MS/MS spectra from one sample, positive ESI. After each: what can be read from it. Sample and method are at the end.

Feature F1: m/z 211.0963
> 40 %: 193.086 [C11H13O3+ loss of H2O] / 165.091 [C10H13O2+ loss of CH2O2] / 151.076 [C9H11O2+ loss of C2H4O2] / 88.953 / 80.948. 10–40 %: 165.007 / 151.112 / 149.060 [C9H9O2+ loss of C2H6O2] / 147.989 / 105.033 [C7H5O+ loss of C4H10O3] / 84.959 / 82.027. ≤ 10 %: 211.094 [C11H15O4+ precursor] / 183.138 / 106.963 / 93.070 [C7H9+ loss of C4H6O4] / 92.058 / 81.070 [C6H9+ loss of C5H6O4].
Which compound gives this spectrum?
C11H15O4+; most likely C11H14O4 as [M+H]+. No structure assigned. Class: Phenylpropanoic acids. Confidence 0.98. Elutes at 3.9 min.
Ranked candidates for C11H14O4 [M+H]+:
- COc1ccc(CCC(=O)O)cc1OC (0.30)
- 3-(3,5-dimethoxyphenyl)propanoic acid, COc1cc(CCC(=O)O)cc(OC)c1 (0.08)
- something else (0.62)

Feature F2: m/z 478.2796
> 40 %: 367.227 [C24H31O3+ loss of C2H9NO4] / 349.217 [C24H29O2+ loss of C2H11NO5] / 331.205 [C24H27O+ loss of C2H13NO6]. 10–40 %: 442.259 [C26H36NO5+ loss of 2 H2O] / 424.249 [C26H34NO4+ loss of 3 H2O] / 350.220 / 339.232 [C23H31O2+ loss of C3H9NO5] / 323.201 / 321.222 [C23H29O+ loss of C3H11NO6] / 313.195 [C24H25+ loss of C2H15NO7] / 303.210 [C23H27+ loss of C3H13NO7] / 235.149 [C18H19+] / 209.133 [C16H17+] / 158.081 [C7H12NO3+] / 120.081 [C8H10N+] / 76.040 [C2H6NO2+]. ≤ 10 %: 247.148 [C19H19+] / 197.132 [C15H17+].
Which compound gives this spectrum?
C26H40NO7+; most likely C26H39NO7 as [M+H]+. No structure assigned. Class: Steroids and steroid derivatives. Confidence 0.91. Elutes at 3.9 min.

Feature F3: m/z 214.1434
> 40 %: 214.144 [C11H20NO3+ precursor] / 168.138 [C10H18NO+ loss of CH2O2]. 10–40 %: 176.938 / 172.133 [C9H18NO2+ loss of C2H2O] / 154.123 [C9H16NO+ loss of C2H4O2] / 126.127 [C8H16N+ loss of C3H4O3] / 111.117 [C8H15+ loss of C3H5NO3] / 100.075 [C5H10NO+ loss of C6H10O2] / 88.076 [C4H10NO+ loss of C7H10O2] / 84.960 / 83.049 [C5H7O+ loss of C6H13NO2] / 69.070 [C5H9+ loss of C6H11NO3]. ≤ 10 %: 194.948 / 139.111 [C9H15O+ loss of C2H5NO2] / 109.101 [C8H13+ loss of C3H7NO3] / 86.097 [C5H12N+ loss of C6H8O3] / 76.039 [C2H6NO2+ loss of C9H14O] / 55.055 [C4H7+ loss of C7H13NO3].
What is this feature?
C11H20NO3+; most likely C11H19NO3 as [M+H]+. No structure assigned. Confidence 0.90. Elutes at 3.8 min.
